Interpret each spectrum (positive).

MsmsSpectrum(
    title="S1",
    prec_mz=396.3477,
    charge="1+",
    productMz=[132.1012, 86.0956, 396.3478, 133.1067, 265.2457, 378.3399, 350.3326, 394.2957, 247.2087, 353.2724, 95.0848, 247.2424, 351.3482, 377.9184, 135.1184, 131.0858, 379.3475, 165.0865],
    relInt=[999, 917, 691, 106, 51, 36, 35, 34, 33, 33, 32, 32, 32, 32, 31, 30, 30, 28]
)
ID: C24H45NO3, [M+H]+: FA 18:1 amide of leucine or an isomer (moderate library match). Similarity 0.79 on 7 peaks. It comes off at 628 s.
Peak formulas, by exact mass: 86.0956 C5H12N+ | 95.0848 C7H11+ | 132.1012 C6H14NO2+ | 247.2424 C18H31+ | 396.3478 C24H46NO3+ (precursor)

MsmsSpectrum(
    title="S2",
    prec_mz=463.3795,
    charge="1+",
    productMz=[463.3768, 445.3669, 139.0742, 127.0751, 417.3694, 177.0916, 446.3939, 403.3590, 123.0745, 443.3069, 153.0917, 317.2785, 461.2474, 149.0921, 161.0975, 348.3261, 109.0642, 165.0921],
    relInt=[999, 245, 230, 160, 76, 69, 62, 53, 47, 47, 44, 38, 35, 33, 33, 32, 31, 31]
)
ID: The ion is C29H51O4+. It comes off at 709 s.
Peak formulas, by exact mass: 109.0642 C7H9O+ | 127.0751 C7H11O2+ | 139.0742 C8H11O2+ | 153.0917 C9H13O2+ | 161.0975 C11H13O+ | 165.0921 C10H13O2+ | 177.0916 C11H13O2+ | 403.3590 C27H47O2+ loss of C2H4O2 | 417.3694 C28H49O2+ loss of CH2O2 | 445.3669 C29H49O3+ loss of H2O

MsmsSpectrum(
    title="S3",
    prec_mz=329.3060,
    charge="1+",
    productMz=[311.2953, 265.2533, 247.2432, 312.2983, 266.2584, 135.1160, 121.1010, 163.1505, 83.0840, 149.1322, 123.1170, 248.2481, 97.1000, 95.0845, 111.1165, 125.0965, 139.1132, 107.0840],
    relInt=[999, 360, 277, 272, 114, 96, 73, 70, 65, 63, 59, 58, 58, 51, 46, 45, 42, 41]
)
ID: C20H41O3+; most likely C20H40O3 as [M+H]+. No structure assigned. It comes off at 621 s.
Peak formulas, by exact mass: 83.0840 C6H11+ | 95.0845 C7H11+ | 97.1000 C7H13+ | 107.0840 C8H11+ | 111.1165 C8H15+ | 121.1010 C9H13+ | 123.1170 C9H15+ | 125.0965 C8H13O+ | 135.1160 C10H15+ | 149.1322 C11H17+ | 247.2432 C18H31+ loss of C2H10O3 | 265.2533 C18H33O+ loss of C2H8O2 | 311.2953 C20H39O2+ loss of H2O
Ranked candidates for C20H40O3 [M+H]+: ethyl 12-hydroxyoctadecanoate, CCCCCCC(O)CCCCCCCCCCC(=O)OCC: 0.09 | ethyl 10-hydroxyoctadecanoate, CCCCCCCCC(O)CCCCCCCCC(=O)OCC: 0.07 | ethyl 9-hydroxyoctadecanoate, CCCCCCCCCC(O)CCCCCCCC(=O)OCC: 0.06 | none of these: 0.78

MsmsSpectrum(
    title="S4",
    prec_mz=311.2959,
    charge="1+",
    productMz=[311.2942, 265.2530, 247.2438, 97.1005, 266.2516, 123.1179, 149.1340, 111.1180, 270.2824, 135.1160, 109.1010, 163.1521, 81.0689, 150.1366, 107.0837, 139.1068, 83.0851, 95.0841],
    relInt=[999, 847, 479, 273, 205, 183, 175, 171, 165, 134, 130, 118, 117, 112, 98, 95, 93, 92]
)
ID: C20H39O2+; most likely C20H38O2 as [M+H]+. No structure assigned. It comes off at 618 s.
Peak formulas, by exact mass: 81.0689 C6H9+ | 83.0851 C6H11+ | 95.0841 C7H11+ | 97.1005 C7H13+ | 109.1010 C8H13+ | 111.1180 C8H15+ | 123.1179 C9H15+ | 135.1160 C10H15+ | 247.2438 C18H31+ loss of C2H8O2 | 265.2530 C18H33O+ loss of C2H6O | 311.2942 C20H39O2+ (precursor)

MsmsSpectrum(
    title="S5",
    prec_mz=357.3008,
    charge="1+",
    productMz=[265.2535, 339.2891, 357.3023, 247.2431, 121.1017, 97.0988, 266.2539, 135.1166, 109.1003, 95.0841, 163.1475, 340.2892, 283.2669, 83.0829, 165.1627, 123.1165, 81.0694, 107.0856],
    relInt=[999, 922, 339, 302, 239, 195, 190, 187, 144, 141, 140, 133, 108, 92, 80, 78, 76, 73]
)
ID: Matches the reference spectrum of MG 18:1: C21H40O4, ion [M+H]+. It comes off at 589 s.
Peak formulas, by exact mass: 81.0694 C6H9+ | 95.0841 C7H11+ | 107.0856 C8H11+ | 109.1003 C8H13+ | 121.1017 C9H13+ | 123.1165 C9H15+ | 135.1166 C10H15+ | 163.1475 C12H19+ | 165.1627 C12H21+ | 247.2431 C18H31+ | 265.2535 C18H33O+ loss of C3H8O3 | 339.2891 C21H39O3+ loss of H2O | 357.3023 C21H41O4+ (precursor)

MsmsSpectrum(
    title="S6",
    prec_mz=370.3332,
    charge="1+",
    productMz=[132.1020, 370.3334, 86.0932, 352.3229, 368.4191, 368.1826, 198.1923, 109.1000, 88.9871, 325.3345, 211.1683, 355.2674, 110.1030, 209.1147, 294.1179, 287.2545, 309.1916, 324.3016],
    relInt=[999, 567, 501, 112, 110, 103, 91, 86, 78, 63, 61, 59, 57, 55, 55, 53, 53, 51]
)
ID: The ion is C22H44NO3+. It comes off at 613 s.
Peak formulas, by exact mass: 109.1000 C8H13+ | 132.1020 C6H14NO2+ | 211.1683 C13H23O2+ | 352.3229 C22H42NO2+ loss of H2O | 370.3334 C22H44NO3+ (precursor)

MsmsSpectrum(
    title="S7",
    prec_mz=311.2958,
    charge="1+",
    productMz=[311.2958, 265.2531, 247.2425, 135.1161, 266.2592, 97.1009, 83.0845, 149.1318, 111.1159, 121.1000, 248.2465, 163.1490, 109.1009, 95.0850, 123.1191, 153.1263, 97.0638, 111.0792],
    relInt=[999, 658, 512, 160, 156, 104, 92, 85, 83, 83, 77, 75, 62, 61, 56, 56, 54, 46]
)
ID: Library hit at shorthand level: FA 18:1 ethyl ester | C20H38O2 | [M+H]+. Possibly an in-source product of S3. It comes off at 620 s.
Peak formulas, by exact mass: 83.0845 C6H11+ | 95.0850 C7H11+ | 97.0638 C6H9O+ | 97.1009 C7H13+ | 109.1009 C8H13+ | 111.0792 C7H11O+ | 111.1159 C8H15+ | 121.1000 C9H13+ | 135.1161 C10H15+ | 149.1318 C11H17+ | 153.1263 C10H17O+ | 163.1490 C12H19+ | 247.2425 C18H31+ loss of C2H8O2 | 265.2531 C18H33O+ loss of C2H6O | 311.2958 C20H39O2+ (precursor)

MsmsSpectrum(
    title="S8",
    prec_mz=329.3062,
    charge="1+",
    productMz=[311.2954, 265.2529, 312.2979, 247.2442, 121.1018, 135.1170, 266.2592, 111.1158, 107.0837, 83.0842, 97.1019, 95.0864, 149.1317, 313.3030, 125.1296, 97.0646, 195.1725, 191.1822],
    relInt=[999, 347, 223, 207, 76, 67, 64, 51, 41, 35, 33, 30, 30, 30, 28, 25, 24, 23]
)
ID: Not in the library, but it fragments like Methyl 12-hydroxyoctadecanoate (CCCCCCC(O)CCCCCCCCCCC(=O)OC) offset by +14.0157 = +CH2. So [M+H]+ of C20H40O3. Most simply one more CH2 (methylated form or homolog), position undetermined. The link is tentative. It comes off at 623 s.
Peak formulas, by exact mass: 83.0842 C6H11+ | 95.0864 C7H11+ | 97.0646 C6H9O+ | 97.1019 C7H13+ | 111.1158 C8H15+ | 121.1018 C9H13+ | 135.1170 C10H15+ | 149.1317 C11H17+ | 247.2442 C18H31+ loss of C2H10O3 | 265.2529 C18H33O+ loss of C2H8O2 | 311.2954 C20H39O2+ loss of H2O

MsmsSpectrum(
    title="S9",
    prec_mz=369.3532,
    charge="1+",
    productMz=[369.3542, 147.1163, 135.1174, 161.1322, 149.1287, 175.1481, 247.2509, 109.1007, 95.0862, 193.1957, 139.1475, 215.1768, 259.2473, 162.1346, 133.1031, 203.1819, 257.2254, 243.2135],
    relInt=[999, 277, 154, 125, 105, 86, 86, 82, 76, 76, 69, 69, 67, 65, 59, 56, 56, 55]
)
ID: The ion is C27H45+. Likely class: Steroids and steroid derivatives. It comes off at 794 s.
Peak formulas, by exact mass: 95.0862 C7H11+ | 109.1007 C8H13+ | 135.1174 C10H15+ | 139.1475 C10H19+ | 147.1163 C11H15+ | 161.1322 C12H17+ | 175.1481 C13H19+ | 193.1957 C14H25+ | 257.2254 C19H29+ | 369.3542 C27H45+ (precursor)
Ranked candidates: Cholesterol, CC(C)CCCC(C)C1CCC2C3CC=C4CC(O)CCC4(C)C3CCC12C as [M+H-H2O]+: 0.10 | CC(C)=CCCC(C)C1CCC2C3CC=C4CCCCC4(C)C3CCC12C as [M+H]+: 0.03 | none of these: 0.87

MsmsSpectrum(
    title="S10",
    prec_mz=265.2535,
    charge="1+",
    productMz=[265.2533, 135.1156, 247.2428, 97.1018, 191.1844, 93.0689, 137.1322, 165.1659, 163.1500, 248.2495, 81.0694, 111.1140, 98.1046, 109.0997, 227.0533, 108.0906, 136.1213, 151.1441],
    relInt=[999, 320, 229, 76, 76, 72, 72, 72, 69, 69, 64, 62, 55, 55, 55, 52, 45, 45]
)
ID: The ion is C18H33O+. It comes off at 630 s.
Peak formulas, by exact mass: 81.0694 C6H9+ | 93.0689 C7H9+ | 97.1018 C7H13+ | 109.0997 C8H13+ | 135.1156 C10H15+ | 137.1322 C10H17+ | 247.2428 C18H31+ loss of H2O | 265.2533 C18H33O+ (precursor)

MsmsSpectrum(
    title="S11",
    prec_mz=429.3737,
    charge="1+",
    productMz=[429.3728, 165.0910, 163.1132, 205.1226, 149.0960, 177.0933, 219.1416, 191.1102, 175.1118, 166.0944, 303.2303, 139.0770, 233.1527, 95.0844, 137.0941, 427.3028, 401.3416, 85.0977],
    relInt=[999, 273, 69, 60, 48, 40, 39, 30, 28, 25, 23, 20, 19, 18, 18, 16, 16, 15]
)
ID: The ion is C29H49O2+. Likely class: Prenol lipids. It comes off at 775 s.
Peak formulas, by exact mass: 95.0844 C7H11+ | 149.0960 C10H13O+ | 163.1132 C11H15O+ | 165.0910 C10H13O2+ | 175.1118 C12H15O+ | 205.1226 C13H17O2+ | 233.1527 C15H21O2+ | 303.2303 C20H31O2+ | 401.3416 C27H45O2+ loss of C2H4 | 429.3728 C29H49O2+ (precursor)
Ranked candidates: Cc1c(C)c2c(c(C)c1O)C=CC(C)(CCCC(C)CCCC(C)CCCC(C)C)O2 as [M+H]+: 0.12 | Tocopherylquinone, CC1=C(C)C(=O)C(CCC(C)(O)CCCC(C)CCCC(C)CCCC(C)C)=C(C)C1=O as [M+H-H2O]+: 0.09 | Cc1c(C)c2c(c(C)c1O)CCC(C)(CCCC(C)CCCC(C)CCCC(C)(C)O)O2 as [M+H-H2O]+: 0.04 | 13-hydroxy-alpha-tocopherol, Cc1c(C)c2c(c(C)c1O)CCC(C)(CCCC(C)CCCC(C)CCCC(C)CO)O2 as [M+H-H2O]+: 0.03 | none of these: 0.72

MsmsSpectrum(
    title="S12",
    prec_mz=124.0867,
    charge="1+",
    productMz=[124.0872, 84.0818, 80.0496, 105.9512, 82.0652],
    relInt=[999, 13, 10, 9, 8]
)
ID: C6H10N3+; most likely C6H9N3 as [M+H]+. No structure assigned. It comes off at 733 s.
Peak formulas, by exact mass: 80.0496 C5H6N+ loss of CH4N2 | 82.0652 C5H8N+ loss of CH2N2 | 84.0818 C5H10N+ loss of CN2 | 124.0872 C6H10N3+ (precursor)
Ranked candidates for C6H9N3 [M+H]+: 2-amino-4,6-dimethylpyrimidine, Cc1cc(C)nc(N)n1: 0.37 | 6,7-dimethyl-1H-1,2,4-triazepine, CC1=C(C)NN=CN=C1: 0.06 | none of these: 0.57

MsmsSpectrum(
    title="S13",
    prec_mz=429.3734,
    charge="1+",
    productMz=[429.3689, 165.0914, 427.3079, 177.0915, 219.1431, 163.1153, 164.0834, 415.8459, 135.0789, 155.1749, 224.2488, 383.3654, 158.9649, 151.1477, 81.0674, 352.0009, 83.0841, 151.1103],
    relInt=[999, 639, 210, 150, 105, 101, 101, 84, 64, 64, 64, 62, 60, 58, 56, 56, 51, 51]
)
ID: The ion is C29H49O2+. It comes off at 811 s.
Peak formulas, by exact mass: 83.0841 C6H11+ | 135.0789 C9H11O+ | 151.1103 C10H15O+ | 151.1477 C11H19+ | 165.0914 C10H13O2+ | 177.0915 C11H13O2+ | 383.3654 C28H47+ loss of CH2O2 | 429.3689 C29H49O2+ (precursor)

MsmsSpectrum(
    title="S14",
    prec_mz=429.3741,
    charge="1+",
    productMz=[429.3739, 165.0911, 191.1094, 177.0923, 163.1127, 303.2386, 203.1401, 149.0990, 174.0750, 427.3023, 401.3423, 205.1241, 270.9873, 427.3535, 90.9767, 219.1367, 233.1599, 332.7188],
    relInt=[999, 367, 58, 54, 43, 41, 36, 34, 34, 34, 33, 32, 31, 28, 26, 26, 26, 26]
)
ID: The ion is C29H49O2+. It comes off at 763 s.
Peak formulas, by exact mass: 163.1127 C11H15O+ | 165.0911 C10H13O2+ | 177.0923 C11H13O2+ | 205.1241 C13H17O2+ | 219.1367 C14H19O2+ | 401.3423 C27H45O2+ loss of C2H4 | 429.3739 C29H49O2+ (precursor)

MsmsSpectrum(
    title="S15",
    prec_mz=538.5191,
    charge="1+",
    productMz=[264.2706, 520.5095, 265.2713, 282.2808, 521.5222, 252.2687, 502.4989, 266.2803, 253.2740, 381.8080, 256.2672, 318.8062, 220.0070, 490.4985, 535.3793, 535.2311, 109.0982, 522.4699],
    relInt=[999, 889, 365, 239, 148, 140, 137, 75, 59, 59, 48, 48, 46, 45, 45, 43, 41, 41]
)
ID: Head-group and chain ions give ceramide: Cer 18:1;O2/16:0, C34H67NO3, [M+H]+. It comes off at 829 s.
Peak formulas, by exact mass: 252.2687 C17H34N+ | 264.2706 C18H34N+ | 282.2808 C18H36NO+ | 490.4985 C33H64NO+ loss of CH4O2 | 502.4989 C34H64NO+ loss of 2 H2O | 520.5095 C34H66NO2+ loss of H2O

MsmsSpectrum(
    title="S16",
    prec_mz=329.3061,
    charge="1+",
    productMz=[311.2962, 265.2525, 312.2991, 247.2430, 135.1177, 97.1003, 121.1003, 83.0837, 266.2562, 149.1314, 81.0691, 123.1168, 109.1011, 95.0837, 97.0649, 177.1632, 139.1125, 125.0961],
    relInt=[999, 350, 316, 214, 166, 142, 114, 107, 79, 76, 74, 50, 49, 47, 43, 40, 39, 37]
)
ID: C20H41O3+; most likely C20H40O3 as [M+H]+. No structure assigned. It comes off at 622 s.
Peak formulas, by exact mass: 81.0691 C6H9+ | 97.0649 C6H9O+ | 97.1003 C7H13+ | 109.1011 C8H13+ | 121.1003 C9H13+ | 123.1168 C9H15+ | 135.1177 C10H15+ | 149.1314 C11H17+ | 247.2430 C18H31+ loss of C2H10O3 | 265.2525 C18H33O+ loss of C2H8O2 | 311.2962 C20H39O2+ loss of H2O
Ranked candidates for C20H40O3 [M+H]+: ethyl 12-hydroxyoctadecanoate, CCCCCCC(O)CCCCCCCCCCC(=O)OCC: 0.09 | ethyl 10-hydroxyoctadecanoate, CCCCCCCCC(O)CCCCCCCCC(=O)OCC: 0.07 | ethyl 9-hydroxyoctadecanoate, CCCCCCCCCC(O)CCCCCCCC(=O)OCC: 0.06 | none of these: 0.78

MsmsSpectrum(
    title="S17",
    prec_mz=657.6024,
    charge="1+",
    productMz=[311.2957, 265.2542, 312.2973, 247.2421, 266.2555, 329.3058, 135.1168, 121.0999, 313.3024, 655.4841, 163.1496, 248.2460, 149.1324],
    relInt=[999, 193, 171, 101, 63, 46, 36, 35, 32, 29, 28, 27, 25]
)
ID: The ion is C40H81O6+. It comes off at 621 s.
Peak formulas, by exact mass: 247.2421 C18H31+ | 265.2542 C18H33O+ | 311.2957 C20H39O2+ | 329.3058 C20H41O3+

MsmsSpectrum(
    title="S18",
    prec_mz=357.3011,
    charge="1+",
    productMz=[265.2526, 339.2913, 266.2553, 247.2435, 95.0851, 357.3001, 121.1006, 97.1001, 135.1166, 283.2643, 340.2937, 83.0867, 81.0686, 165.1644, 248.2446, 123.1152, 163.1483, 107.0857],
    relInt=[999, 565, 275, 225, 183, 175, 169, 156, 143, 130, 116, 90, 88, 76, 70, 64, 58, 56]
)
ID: C21H40O4, [M+H]+: MG 18:1 or an isomer (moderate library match). It comes off at 588 s.
Peak formulas, by exact mass: 81.0686 C6H9+ | 83.0867 C6H11+ | 95.0851 C7H11+ | 97.1001 C7H13+ | 107.0857 C8H11+ | 121.1006 C9H13+ | 123.1152 C9H15+ | 135.1166 C10H15+ | 163.1483 C12H19+ | 165.1644 C12H21+ | 247.2435 C18H31+ | 265.2526 C18H33O+ loss of C3H8O3 | 283.2643 C18H35O2+ loss of C3H6O2 | 339.2913 C21H39O3+ loss of H2O | 357.3001 C21H41O4+ (precursor)

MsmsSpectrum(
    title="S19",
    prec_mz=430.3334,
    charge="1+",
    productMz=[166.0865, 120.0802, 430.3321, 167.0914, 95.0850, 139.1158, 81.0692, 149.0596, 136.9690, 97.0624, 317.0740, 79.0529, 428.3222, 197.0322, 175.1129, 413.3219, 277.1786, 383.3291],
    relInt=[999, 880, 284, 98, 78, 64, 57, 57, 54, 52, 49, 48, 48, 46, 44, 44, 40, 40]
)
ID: C27H44NO3+; most likely C27H43NO3 as [M+H]+. No structure assigned. Likely class: Carboxylic acids and derivatives. It comes off at 630 s.
Peak formulas, by exact mass: 79.0529 C6H7+ | 81.0692 C6H9+ | 95.0850 C7H11+ | 120.0802 C8H10N+ | 149.0596 C9H9O2+ | 166.0865 C9H12NO2+ | 175.1129 C12H15O+ | 430.3321 C27H44NO3+ (precursor)

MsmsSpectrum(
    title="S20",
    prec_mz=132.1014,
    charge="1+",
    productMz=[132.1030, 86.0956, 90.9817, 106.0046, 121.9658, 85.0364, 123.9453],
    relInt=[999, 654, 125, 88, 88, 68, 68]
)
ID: C6H14NO2+; most likely C6H13NO2 as [M+H]+. No structure assigned. It comes off at 846 s.
Peak formulas, by exact mass: 86.0956 C5H12N+ loss of CH2O2 | 132.1030 C6H14NO2+ (precursor)
Ranked candidates for C6H13NO2 [M+H]+: Isoleucine, CCC(C)C(N)C(=O)O: 0.20 | Leucine, CC(C)CC(N)C(=O)O: 0.05 | none of these: 0.75

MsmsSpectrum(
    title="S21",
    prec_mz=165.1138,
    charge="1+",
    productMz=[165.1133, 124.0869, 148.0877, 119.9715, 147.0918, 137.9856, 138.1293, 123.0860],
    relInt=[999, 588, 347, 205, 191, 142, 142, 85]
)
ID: The ion is C8H13N4+. This ion alone may not settle the call. It comes off at 829 s.
Peak formulas, by exact mass: 124.0869 C6H10N3+ loss of C2H3N | 148.0877 C8H10N3+ loss of NH3 | 165.1133 C8H13N4+ (precursor)

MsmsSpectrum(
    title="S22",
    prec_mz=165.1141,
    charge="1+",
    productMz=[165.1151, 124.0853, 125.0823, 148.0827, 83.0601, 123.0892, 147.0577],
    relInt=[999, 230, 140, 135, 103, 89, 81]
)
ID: The ion is C8H13N4+. It comes off at 871 s.
Peak formulas, by exact mass: 83.0601 C4H7N2+ loss of C4H6N2 | 124.0853 C6H10N3+ loss of C2H3N | 125.0823 C5H9N4+ loss of C3H4 | 165.1151 C8H13N4+ (precursor)

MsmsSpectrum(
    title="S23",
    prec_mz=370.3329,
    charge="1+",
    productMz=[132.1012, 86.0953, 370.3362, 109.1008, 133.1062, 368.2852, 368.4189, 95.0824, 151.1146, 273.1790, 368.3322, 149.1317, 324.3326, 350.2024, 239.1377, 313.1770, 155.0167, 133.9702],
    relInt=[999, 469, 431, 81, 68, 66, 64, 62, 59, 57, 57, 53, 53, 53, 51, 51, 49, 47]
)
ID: The ion is C22H44NO3+. It comes off at 615 s.
Peak formulas, by exact mass: 86.0953 C5H12N+ | 109.1008 C8H13+ | 132.1012 C6H14NO2+ | 149.1317 C11H17+

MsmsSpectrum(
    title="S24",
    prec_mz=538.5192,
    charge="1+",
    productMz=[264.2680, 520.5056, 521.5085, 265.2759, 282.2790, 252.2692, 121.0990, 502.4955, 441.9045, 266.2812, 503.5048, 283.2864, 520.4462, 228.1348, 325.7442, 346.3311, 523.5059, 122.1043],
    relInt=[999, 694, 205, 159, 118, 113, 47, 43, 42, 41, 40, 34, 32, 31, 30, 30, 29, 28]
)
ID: [M+H]+ of Cer 18:1;O2/16:0, C34H67NO3 (rule-based lipid annotation). It comes off at 827 s.
Peak formulas, by exact mass: 252.2692 C17H34N+ | 264.2680 C18H34N+ | 282.2790 C18H36NO+ | 502.4955 C34H64NO+ loss of 2 H2O | 520.5056 C34H66NO2+ loss of H2O

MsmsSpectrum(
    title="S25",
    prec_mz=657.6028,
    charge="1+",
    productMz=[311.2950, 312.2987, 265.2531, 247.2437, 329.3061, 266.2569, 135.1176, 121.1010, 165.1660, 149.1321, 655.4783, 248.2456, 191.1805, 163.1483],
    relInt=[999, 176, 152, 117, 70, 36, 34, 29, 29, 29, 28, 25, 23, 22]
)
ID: The ion is C40H81O6+. It comes off at 620 s.
Peak formulas, by exact mass: 247.2437 C18H31+ | 265.2531 C18H33O+ | 311.2950 C20H39O2+ | 329.3061 C20H41O3+

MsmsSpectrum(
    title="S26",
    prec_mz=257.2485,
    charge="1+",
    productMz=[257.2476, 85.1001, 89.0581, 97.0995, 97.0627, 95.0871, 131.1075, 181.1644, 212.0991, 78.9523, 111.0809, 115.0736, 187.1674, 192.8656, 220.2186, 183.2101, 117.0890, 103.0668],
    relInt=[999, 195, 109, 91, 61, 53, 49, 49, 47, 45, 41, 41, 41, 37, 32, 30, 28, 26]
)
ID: C16H33O2+; most likely C16H32O2 as [M+H]+. No structure assigned. It comes off at 614 s.
Peak formulas, by exact mass: 85.1001 C6H13+ | 97.0995 C7H13+ | 111.0809 C7H11O+ | 131.1075 C7H15O2+ | 183.2101 C13H27+ loss of C3H6O2 | 187.1674 C11H23O2+ loss of C5H10 | 257.2476 C16H33O2+ (precursor)

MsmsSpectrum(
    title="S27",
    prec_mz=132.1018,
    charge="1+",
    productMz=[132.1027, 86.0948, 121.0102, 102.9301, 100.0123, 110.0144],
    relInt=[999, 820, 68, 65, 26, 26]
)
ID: C6H14NO2+; most likely C6H13NO2 as [M+H]+. No structure assigned. It comes off at 815 s.
Peak formulas, by exact mass: 86.0948 C5H12N+ loss of CH2O2 | 132.1027 C6H14NO2+ (precursor)
Ranked candidates for C6H13NO2 [M+H]+: Isoleucine, CCC(C)C(N)C(=O)O: 0.30 | Leucine, CC(C)CC(N)C(=O)O: 0.05 | none of these: 0.65

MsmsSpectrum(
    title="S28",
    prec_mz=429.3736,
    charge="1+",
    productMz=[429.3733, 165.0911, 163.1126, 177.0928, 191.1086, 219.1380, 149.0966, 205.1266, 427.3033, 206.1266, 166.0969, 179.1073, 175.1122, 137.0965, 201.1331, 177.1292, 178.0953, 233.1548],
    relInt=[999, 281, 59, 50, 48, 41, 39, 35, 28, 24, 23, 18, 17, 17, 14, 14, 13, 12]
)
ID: The ion is C29H49O2+. It comes off at 773 s.
Peak formulas, by exact mass: 137.0965 C9H13O+ | 149.0966 C10H13O+ | 163.1126 C11H15O+ | 165.0911 C10H13O2+ | 175.1122 C12H15O+ | 179.1073 C11H15O2+ | 219.1380 C14H19O2+ | 233.1548 C15H21O2+ | 429.3733 C29H49O2+ (precursor)
Ranked candidates: Cc1c(C)c2c(c(C)c1O)C=CC(C)(CCCC(C)CCCC(C)CCCC(C)C)O2 as [M+H]+: 0.12 | Tocopherylquinone, CC1=C(C)C(=O)C(CCC(C)(O)CCCC(C)CCCC(C)CCCC(C)C)=C(C)C1=O as [M+H-H2O]+: 0.09 | Cc1c(C)c2c(c(C)c1O)CCC(C)(CCCC(C)CCCC(C)CCCC(C)(C)O)O2 as [M+H-H2O]+: 0.04 | 13-hydroxy-alpha-tocopherol, Cc1c(C)c2c(c(C)c1O)CCC(C)(CCCC(C)CCCC(C)CCCC(C)CO)O2 as [M+H-H2O]+: 0.03 | none of these: 0.72

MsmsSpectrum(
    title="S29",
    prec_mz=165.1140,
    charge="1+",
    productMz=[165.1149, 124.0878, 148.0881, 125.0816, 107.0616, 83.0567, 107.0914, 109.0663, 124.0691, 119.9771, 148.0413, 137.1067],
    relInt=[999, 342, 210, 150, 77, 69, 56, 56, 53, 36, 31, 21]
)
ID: The ion is C8H13N4+. It comes off at 877 s.
Peak formulas, by exact mass: 107.0616 C6H7N2+ loss of C2H6N2 | 124.0878 C6H10N3+ loss of C2H3N | 125.0816 C5H9N4+ loss of C3H4 | 148.0881 C8H10N3+ loss of NH3 | 165.1149 C8H13N4+ (precursor)

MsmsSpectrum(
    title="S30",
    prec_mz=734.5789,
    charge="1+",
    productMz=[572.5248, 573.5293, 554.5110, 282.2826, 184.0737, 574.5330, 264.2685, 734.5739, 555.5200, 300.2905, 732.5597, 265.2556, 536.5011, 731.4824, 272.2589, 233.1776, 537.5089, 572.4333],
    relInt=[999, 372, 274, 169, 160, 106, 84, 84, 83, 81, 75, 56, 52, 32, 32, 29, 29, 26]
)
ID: C40H80NO10+; most likely C40H79NO10 as [M+H]+. No structure assigned. It comes off at 707 s.
Peak formulas, by exact mass: 264.2685 C18H34N+ | 300.2905 C18H38NO2+ | 536.5011 C34H66NO3+ | 554.5110 C34H68NO4+ | 572.5248 C34H70NO5+ | 734.5739 C40H80NO10+ (precursor)

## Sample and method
Sample origin: Mus musculus
Acquired on: maXis
Study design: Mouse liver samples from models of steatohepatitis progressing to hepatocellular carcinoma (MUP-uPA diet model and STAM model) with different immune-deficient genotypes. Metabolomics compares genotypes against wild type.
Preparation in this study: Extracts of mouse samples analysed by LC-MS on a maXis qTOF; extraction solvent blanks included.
Model: MUP-uPA
Genotype: Cd8a knockout
Project: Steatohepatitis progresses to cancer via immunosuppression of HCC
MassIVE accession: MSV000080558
